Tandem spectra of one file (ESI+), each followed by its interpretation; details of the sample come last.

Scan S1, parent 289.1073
[[165.055, 100] C9H9O3+, [151.039, 22] C8H7O3+, [289.107, 22] C16H17O5+ precursor, [271.170, 12], [271.133, 11], [81.070, 11] C6H9+, [95.086, 11] C7H11+, [133.101, 8], [121.101, 7], [229.123, 7], [107.086, 7] C8H11+, [243.175, 7], [97.101, 7], [147.117, 7], [83.086, 6] C6H11+, [119.086, 6] C9H11+, [105.070, 6] C8H9+, [109.101, 6] C8H13+]
ID: Likely formula C16H16O5 ([M+H]+, ion C16H17O5+). Elutes at 497 s.

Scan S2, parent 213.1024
[[94.065, 100] C6H8N+, [213.105, 40], [149.133, 31], [81.070, 24] C6H9+, [93.070, 24] C7H9+, [99.081, 23], [195.138, 23], [107.086, 15], [79.054, 15] C6H7+, [121.101, 10], [167.143, 10], [95.086, 10], [97.065, 10] C6H9O+, [135.117, 9], [159.117, 9], [177.128, 8], [83.086, 6], [111.081, 5]]
ID: C13H12N2O, seen as [M+H]+; assigned to 1,3-Diphenylurea, O=C(Nc1ccccc1)Nc1ccccc1. Class: Benzene and substituted derivatives. Elutes at 499 s.
Possible structures for C13H12N2O [M+H]+ (probability): 95% 1,3-Diphenylurea, O=C(Nc1ccccc1)Nc1ccccc1; 5% something else

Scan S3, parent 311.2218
[[275.201, 100] C18H27O2+, [95.086, 97] C7H11+, [81.070, 89] C6H9+, [293.211, 86] C18H29O3+, [107.086, 77] C8H11+, [109.101, 76] C8H13+, [93.070, 74] C7H9+, [121.101, 68], [125.096, 54] C8H13O+, [133.101, 51], [119.086, 48] C9H11+, [123.081, 45], [109.065, 45] C7H9O+, [135.081, 42] C9H11O+, [105.070, 40] C8H9+, [85.065, 39] C5H9O+, [97.065, 39] C6H9O+, [135.117, 39] C10H15+]
ID: The ion is C18H31O4+. Elutes at 501 s.

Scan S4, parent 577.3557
[[577.357, 100] C27H54NaO11+ precursor, [505.335, 69] C24H50NaO9+, [447.119, 15], [317.081, 15], [316.078, 11], [438.113, 10], [279.094, 3], [328.088, 2], [559.375, 2], [458.124, 2], [326.086, 2], [446.116, 2], [325.083, 2], [299.069, 2], [298.066, 2], [447.291, 1]]
ID: Likely formula C27H54O11 ([M+Na]+, ion C27H54NaO11+). Class: Organooxygen compounds. Another ion of the same compound would help confirm this. Elutes at 505 s.

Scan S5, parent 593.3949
[[593.396, 100] C36H53N2O5+ precursor, [214.159, 30] C15H20N+, [229.183, 15] C16H23N+•, [461.353, 9] C31H45N2O+, [256.206, 9] C18H26N+, [575.388, 6], [324.269, 5] C23H34N+, [531.396, 4] C35H51N2O2+, [228.175, 3] C16H22N+, [513.385, 2] C35H49N2O+, [216.175, 2] C15H22N+, [95.049, 2] C6H7O+, [107.086, 2] C8H11+, [81.070, 2] C6H9+, [95.086, 2] C7H11+, [215.167, 2], [515.365, 2] C34H47N2O2+, [230.191, 2] C16H24N+]
ID: Level 4: C36H52N2O5 | [M+H]+. Elutes at 523 s.

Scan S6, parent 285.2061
[[249.185, 100] C16H25O2+, [267.196, 90] C16H27O3+, [95.086, 85] C7H11+, [81.070, 71] C6H9+, [109.101, 55] C8H13+, [121.101, 48], [93.070, 44] C7H9+, [107.086, 43] C8H11+, [133.101, 41], [147.117, 36] C11H15+, [135.117, 35] C10H15+, [99.080, 33] C6H11O+, [119.086, 33] C9H11+, [203.180, 30] C15H23+, [83.086, 28] C6H11+, [231.175, 28] C16H23O+, [111.081, 27] C7H11O+, [85.065, 25] C5H9O+]
ID: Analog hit: FA 18:2;O3 | [M+H-H2O]+ | delta -26.0157 | -C2H2. (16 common, 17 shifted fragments) Ion formula C16H29O4+. The scaffold is a hypothesis. Elutes at 524 s.

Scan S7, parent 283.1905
[[265.180, 100] C16H25O3+, [247.169, 87] C16H23O2+, [98.984, 65], [283.191, 61] C16H27O4+ precursor, [81.069, 55] C6H9+, [95.086, 52] C7H11+, [147.117, 50] C11H15+, [163.112, 39] C11H15O+, [109.101, 38] C8H13+, [223.169, 36] C14H23O2+, [121.101, 34], [119.086, 32] C9H11+, [123.117, 31] C9H15+, [219.174, 30] C15H23O+, [107.086, 30] C8H11+, [93.070, 29] C7H9+, [137.096, 27] C9H13O+, [165.128, 24] C11H17O+]
ID: The ion is C16H27O4+. Elutes at 524 s.

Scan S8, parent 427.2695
[[109.101, 100] C8H13+, [177.128, 36] C12H17O+, [193.159, 22] C13H21O+, [83.049, 21] C5H7O+, [95.086, 19] C7H11+, [81.070, 19] C6H9+, [123.117, 15] C9H15+, [305.175, 15], [121.065, 14] C8H9O+, [107.086, 14] C8H11+, [93.070, 14] C7H9+, [121.101, 13], [113.023, 12] C5H5O3+, [157.050, 11] C7H9O4+, [151.112, 10] C10H15O+, [119.086, 10] C9H11+, [133.101, 9], [159.117, 9] C12H15+]
ID: Likely formula C23H38O7 ([M+H]+, ion C23H39O7+). Elutes at 530 s.

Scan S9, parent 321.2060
[[321.202, 100], [107.086, 53] C8H11+, [167.107, 48], [303.196, 29] C19H27O3+, [121.101, 27], [95.086, 26] C7H11+, [257.190, 26] C18H25O+, [81.070, 23] C6H9+, [109.101, 21] C8H13+, [275.201, 21] C18H27O2+, [93.070, 20] C7H9+, [145.101, 19] C11H13+, [149.096, 18] C10H13O+, [119.086, 18] C9H11+, [133.101, 17], [147.117, 16] C11H15+, [285.185, 16] C19H25O2+, [105.070, 15] C8H9+]
ID: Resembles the [M+H-2H2O]+ spectrum of FA 18:2;O3 (m/z 293.2111); the precursor differs by +CO. (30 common, 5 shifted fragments) Ion formula C19H29O4+. The formula is firmer than the structure. Elutes at 531 s.

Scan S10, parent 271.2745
[[240.232, 100] C15H30NO+, [271.275, 30] C16H35N2O+ precursor, [254.248, 13] C16H32NO+, [235.170, 13], [95.086, 10] C7H11+, [109.101, 8] C8H13+, [207.175, 8], [81.070, 7] C6H9+, [99.081, 6] C6H11O+, [93.070, 6] C7H9+, [133.101, 5], [119.086, 5] C9H11+, [121.101, 4], [189.164, 4], [83.086, 4] C6H11+, [137.096, 4] C9H13O+, [107.086, 4], [253.180, 4]]
ID: Likely formula C16H34N2O ([M+H]+, ion C16H35N2O+). Elutes at 532 s.

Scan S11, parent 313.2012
[[81.070, 100] C6H9+, [95.086, 91] C7H11+, [109.101, 82] C8H13+, [125.096, 69] C8H13O+, [123.117, 65] C9H15+, [277.217, 63], [107.086, 61] C8H11+, [121.101, 59], [83.086, 55] C6H11+, [97.101, 55] C7H13+, [93.070, 53] C7H9+, [133.101, 49], [137.060, 46] C8H9O2+, [135.117, 39] C10H15+, [277.181, 38] C17H25O3+, [189.112, 37] C9H17O4+, [123.081, 36], [119.086, 36] C9H11+]
ID: Tentative composition C17H29O5+. Elutes at 535 s.
Possible structures for C17H28O5 [M+H]+ (probability): 20% Methynolide, CCC1OC(=O)C(C)C(O)C(C)CC(C)C(=O)C=CC1(C)O; 5% Neomethynolide, CC1CC(C)C(O)C(C)C(=O)OC(C(C)O)C(C)C=CC1=O; 75% something else

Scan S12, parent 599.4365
[[117.091, 100] C6H13O2+, [175.133, 30] C9H19O3+, [115.075, 19] C6H11O2+, [233.175, 8] C12H25O4+, [99.080, 8] C6H11O+, [97.065, 6] C6H9O+, [81.070, 6] C6H9+, [95.086, 5] C7H11+, [101.096, 5] C6H13O+, [87.044, 4] C4H7O2+, [133.101, 4], [107.086, 4], [95.049, 4], [121.101, 3], [109.101, 3], [581.434, 3], [581.328, 3], [93.070, 3]]
ID: PPG (10), CC(O)COC(C)COC(C)COC(C)COC(C)COC(C)COC(C)COC(C)COC(C)COC(C)CO or a close isomer (C30H62O11, [M+H]+). Class: Organooxygen compounds. Elutes at 546 s.
Possible structures for C30H62O11 [M+H]+ (probability): 49% PPG (10), CC(O)COC(C)COC(C)COC(C)COC(C)COC(C)COC(C)COC(C)COC(C)COC(C)CO; 9% CC(O)COC(C)COC(C)COC(C)COC(C)COCC(C)OCC(C)OCC(C)OCC(C)OCC(C)O; 42% something else

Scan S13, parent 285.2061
[[267.196, 100] C16H27O3+, [249.185, 79] C16H25O2+, [240.232, 29], [95.086, 21] C7H11+, [81.070, 17] C6H9+, [123.080, 16], [107.086, 16] C8H11+, [121.101, 12], [85.065, 11] C5H9O+, [133.101, 11], [93.070, 10] C7H9+, [203.179, 10] C15H23+, [109.065, 10] C7H9O+, [109.101, 9] C8H13+, [119.086, 9] C9H11+, [111.080, 8] C7H11O+, [99.080, 8] C6H11O+, [147.117, 8] C11H15+]
ID: The ion is C16H29O4+. Elutes at 552 s.

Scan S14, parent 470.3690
[[87.081, 100] C5H11O+, [145.122, 53] C8H17O2+, [117.091, 40] C6H13O2+, [171.138, 16] C10H19O2+, [101.096, 14] C6H13O+, [175.133, 12] C9H19O3+, [103.075, 7] C5H11O2+, [203.164, 7] C11H23O3+, [81.070, 6] C6H9+, [159.138, 5] C9H19O2+, [95.086, 5] C7H11+, [453.343, 5] C23H49O8+, [115.075, 5] C6H11O2+, [161.117, 5] C8H17O3+, [107.086, 4] C8H11+, [109.101, 4] C8H13+, [99.081, 4], [83.086, 4]]
ID: Likely formula C23H48O8 ([M+NH4]+, ion C23H52NO8+). Class: Organooxygen compounds. Elutes at 554 s.
Possible structures for C23H48O8 [M+NH4]+ (probability): 26% CCOCC(C)OCC(C)OCC(C)OCC(C)OCC(C)OCC(C)OCC(C)O; 7% CCOC(C)COC(C)COC(C)COC(C)COC(C)COC(C)COC(C)CO; 67% something else

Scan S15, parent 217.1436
[[125.096, 100] C8H13O+, [97.101, 71] C7H13+, [203.128, 53], [107.086, 30] C8H11+, [135.080, 24] C9H11O+, [83.086, 19] C6H11+, [153.091, 19] C9H13O2+, [157.122, 9], [93.070, 8] C7H9+, [79.054, 7] C6H7+, [81.070, 6] C6H9+, [159.117, 5], [171.102, 4] C9H15O3+, [199.148, 3], [111.080, 3] C7H11O+, [157.102, 3], [185.117, 3], [119.085, 3] C9H11+]
ID: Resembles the [M+H]+ spectrum of Azelaic acid (O=C(O)CCCCCCCC(=O)O, m/z 189.1121); the precursor differs by +C2H4. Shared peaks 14, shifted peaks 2. That gives C11H20O4 ([M+H]+). The link is tentative. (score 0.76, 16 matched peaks). Elutes at 554 s.

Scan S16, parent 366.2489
[[187.097, 100] C9H15O4+, [155.070, 24] C8H11O3+, [111.044, 13] C6H7O2+, [115.075, 9] C6H11O2+, [261.133, 8], [207.159, 6] C10H23O4+, [143.070, 5] C7H11O3+, [129.055, 5] C6H9O3+, [161.081, 5] C7H13O4+, [89.060, 4] C4H9O2+, [101.096, 4] C6H13O+, [189.148, 3], [83.049, 3], [145.122, 2], [99.081, 2]]
ID: Likely formula C17H32O7 ([M+NH4]+, ion C17H36NO7+). Elutes at 555 s.
Possible structures for C17H32O7 [M+NH4]+ (probability): 15% CCCCOCCOCCOCCOC(=O)CCCCC(=O)OC (in silico); 85% something else

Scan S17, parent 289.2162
[[243.211, 100] C18H27+, [289.216, 55] C19H29O2+ precursor, [107.085, 27] C8H11+, [135.117, 23] C10H15+, [159.117, 23] C12H15+, [187.148, 16] C14H19+, [147.117, 12] C11H15+, [95.086, 12] C7H11+, [109.101, 11] C8H13+, [133.101, 11], [121.101, 11], [93.070, 11] C7H9+, [173.132, 10] C13H17+, [271.206, 10] C19H27O+, [145.101, 9] C11H13+, [81.070, 9] C6H9+, [161.133, 9] C12H17+, [125.096, 9] C8H13O+]
ID: The ion is C19H29O2+. Elutes at 562 s.

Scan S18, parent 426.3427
[[117.091, 100] C6H13O2+, [175.133, 31] C9H19O3+, [131.107, 14] C7H15O2+, [101.096, 12] C6H13O+, [233.175, 11] C12H25O4+, [115.075, 8] C6H11O2+, [409.317, 8] C21H45O7+, [99.081, 6] C6H11O+, [159.138, 6] C9H19O2+, [95.086, 6] C7H11+, [81.070, 5] C6H9+, [109.101, 5] C8H13+, [107.086, 4] C8H11+, [87.044, 4] C4H7O2+, [97.065, 4], [121.101, 4], [119.086, 4], [93.070, 4]]
ID: Likely formula C21H44O7 ([M+NH4]+, ion C21H48NO7+). Elutes at 563 s.
Possible structures for C21H44O7 [M+NH4]+ (probability): 14% CC(O)COC(C)COC(C)COC(C)COC(C)COC(C)COC(C)C (in silico); 6% CC(C)OC(C)COC(C)COC(C)COC(C)COC(C)COC(C)CO; 5% CCCOCC(C)OCC(C)OCC(C)OCC(C)OCC(C)OCC(C)O (in silico); 3% CCCOC(C)COC(C)COC(C)COC(C)COC(C)COC(C)CO (in silico); 72% something else

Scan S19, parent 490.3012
[[214.253, 100] C14H32N+, [293.211, 66] C18H29O3+, [135.117, 53] C10H15+, [95.086, 49] C7H11+, [275.201, 46], [81.070, 44] C6H9+, [133.101, 43], [215.180, 42] C16H23+, [121.101, 39], [353.233, 39] C20H33O5+, [107.086, 38] C8H11+, [93.070, 37] C7H9+, [147.117, 37] C11H15+, [119.086, 35] C9H11+, [109.101, 33] C8H13+, [149.133, 33] C11H17+, [105.070, 28] C8H9+, [413.254, 27] C22H37O7+]
ID: The ion is C24H44NO9+. Class: Carboxylic acids and derivatives. Elutes at 570 s.

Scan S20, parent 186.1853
[[186.185, 100] C11H24NO+ precursor, [88.076, 18] C4H10NO+, [102.091, 10] C5H12NO+, [116.107, 3] C6H14NO+, [83.086, 1] C6H11+, [130.123, 1] C7H16NO+, [100.076, 1] C5H10NO+, [85.101, 1] C6H13+, [95.086, 1] C7H11+]
ID: The ion is C11H24NO+. Elutes at 582 s.

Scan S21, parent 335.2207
[[335.219, 100] C20H31O4+ precursor, [101.060, 18], [317.211, 15] C20H29O3+, [95.086, 12] C7H11+, [107.086, 11] C8H11+, [271.205, 10] C19H27O+, [109.101, 10] C8H13+, [81.070, 10] C6H9+, [185.154, 10], [133.101, 9], [151.112, 9] C10H15O+, [121.101, 9], [289.216, 8] C19H29O2+, [299.200, 8] C20H27O2+, [119.086, 8] C9H11+, [93.070, 8] C7H9+, [147.117, 7] C11H15+, [135.117, 7] C10H15+]
ID: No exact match. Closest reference: FA 18:2;O3 ([M+H-2H2O]+ 293.2111), shifted by +42.0106 (+C2H2O). 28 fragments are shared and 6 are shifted. That gives C20H31O4+. The scaffold is a hypothesis. Elutes at 582 s.

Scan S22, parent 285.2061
[[249.185, 100] C16H25O2+, [95.086, 73] C7H11+, [81.070, 63] C6H9+, [109.101, 55] C8H13+, [121.101, 48], [211.112, 41], [221.190, 41] C15H25O+, [147.117, 41] C11H15+, [93.070, 38] C7H9+, [133.101, 38], [225.128, 38], [203.180, 35] C15H23+, [267.196, 34] C16H27O3+, [107.086, 32] C8H11+, [155.086, 31] C12H11+, [119.086, 30] C9H11+, [267.173, 29], [85.065, 28] C5H9O+]
ID: The ion is C16H29O4+. Elutes at 586 s.

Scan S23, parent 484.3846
[[117.091, 100] C6H13O2+, [101.096, 41] C6H13O+, [175.133, 28] C9H19O3+, [159.138, 21] C9H19O2+, [233.175, 10] C12H25O4+, [83.086, 9] C6H11+, [115.075, 7] C6H11O2+, [217.180, 5] C12H25O3+, [467.358, 5] C24H51O8+, [99.081, 4] C6H11O+, [87.044, 4], [81.070, 3], [447.347, 2], [95.086, 2], [109.101, 2], [131.107, 2], [107.086, 2], [291.218, 2]]
ID: Likely formula C24H50O8 ([M+NH4]+, ion C24H54NO8+). Class: Organooxygen compounds. Elutes at 587 s.
Possible structures for C24H50O8 [M+NH4]+ (probability): 20% CCCOC(C)COC(C)COC(C)COC(C)COC(C)COC(C)COC(C)CO; 14% CC(O)COC(C)COC(C)COC(C)COC(C)COC(C)COC(C)COC(C)C (in silico); 66% something else

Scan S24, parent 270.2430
[[95.086, 100] C7H11+, [81.070, 78] C6H9+, [109.101, 77] C8H13+, [217.195, 69] C16H25+, [97.101, 64] C7H13+, [235.206, 64] C16H27O+, [270.244, 50] C16H32NO2+ precursor, [83.086, 47] C6H11+, [123.117, 45] C9H15+, [252.233, 45] C16H30NO+, [135.117, 41] C10H15+, [121.101, 39], [111.117, 31] C8H15+, [252.204, 31], [137.133, 30] C10H17+, [133.101, 29], [147.117, 28] C11H15+, [161.133, 26]]
ID: The ion is C16H32NO2+. Elutes at 588 s.

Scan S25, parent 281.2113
[[263.201, 100] C17H27O2+, [281.212, 68] C17H29O3+ precursor, [95.086, 68] C7H11+, [81.070, 54] C6H9+, [109.101, 50] C8H13+, [121.101, 38], [107.086, 37] C8H11+, [93.070, 35] C7H9+, [83.086, 32] C6H11+, [133.101, 31], [135.117, 30] C10H15+, [119.086, 28] C9H11+, [123.117, 28] C9H15+, [95.049, 28] C6H7O+, [147.117, 27] C11H15+, [165.127, 27], [85.065, 25] C5H9O+, [149.133, 24] C11H17+]
ID: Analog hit: FA 18:2;O3 | [M+H-2H2O]+ | delta -12.0000 | -C. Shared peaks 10, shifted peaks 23. That gives C17H29O3+. The link is tentative. Elutes at 591 s.

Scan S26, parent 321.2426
[[97.065, 100] C6H9O+, [321.242, 80] C20H33O3+ precursor, [95.086, 54] C7H11+, [109.101, 49] C8H13+, [81.070, 41] C6H9+, [303.232, 39] C20H31O2+, [119.086, 39] C9H11+, [107.086, 39] C8H11+, [137.096, 38] C9H13O+, [121.101, 35], [135.080, 30] C9H11O+, [147.117, 29] C11H15+, [93.070, 28] C7H9+, [161.133, 27] C12H17+, [303.196, 27], [133.101, 25], [109.065, 22] C7H9O+, [99.081, 22] C6H11O+]
ID: The ion is C20H33O3+. Elutes at 593 s.

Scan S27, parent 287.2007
[[287.200, 100] C19H27O2+ precursor, [213.127, 76] C15H17O+, [227.143, 64] C16H19O+, [171.080, 51] C12H11O+, [269.190, 31] C19H25O+, [226.135, 6], [131.085, 6] C10H11+, [187.112, 4] C13H15O+, [85.065, 3] C5H9O+, [209.133, 3] C16H17+, [95.086, 3] C7H11+, [269.155, 3], [81.070, 3], [107.086, 3], [109.101, 2], [147.080, 2], [147.117, 2], [185.132, 2]]
ID: The ion is C19H27O2+. Elutes at 593 s.

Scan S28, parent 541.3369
[[125.096, 100] C8H13O+, [189.112, 87] C9H17O4+, [109.101, 86] C8H13+, [97.101, 65] C7H13+, [369.228, 64] C20H33O6+, [227.128, 58] C12H19O4+, [399.238, 48] C21H35O7+, [541.344, 43] C29H49O9+ precursor, [107.086, 34] C8H11+, [81.070, 30] C6H9+, [353.233, 27] C20H33O5+, [95.086, 26] C7H11+, [83.086, 22] C6H11+, [153.091, 20] C9H13O2+, [173.118, 19] C9H17O3+, [79.054, 18] C6H7+, [119.086, 17] C9H11+, [93.070, 16] C7H9+]
ID: Level 4: C29H49O9+. Elutes at 594 s.

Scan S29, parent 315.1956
[[315.196, 100] C20H27O3+ precursor, [95.086, 22] C7H11+, [269.190, 20] C19H25O+, [81.070, 20] C6H9+, [279.232, 16], [109.101, 13] C8H13+, [297.185, 11] C20H25O2+, [121.101, 9], [93.070, 9] C7H9+, [107.086, 8] C8H11+, [123.117, 7] C9H15+, [251.179, 7] C19H23+, [187.112, 6] C13H15O+, [135.117, 6] C10H15+, [147.080, 5] C10H11O+, [147.117, 5] C11H15+, [199.148, 5] C15H19+, [133.101, 5]]
ID: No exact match. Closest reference: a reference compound, C=C1CCC2C(C)(C(=O)O)CCCC2(C)C1CCC(=CCO)CO ([M+H-H2O]+ 319.2268), shifted by -4.0313 (-H4). 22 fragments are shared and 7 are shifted. Ion formula C20H27O3+. The link is tentative. Elutes at 594 s.

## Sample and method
Source given for the study: environmental samples
Instrument: Q Exactive
Sample: material: aerosol filter extract
Dataset: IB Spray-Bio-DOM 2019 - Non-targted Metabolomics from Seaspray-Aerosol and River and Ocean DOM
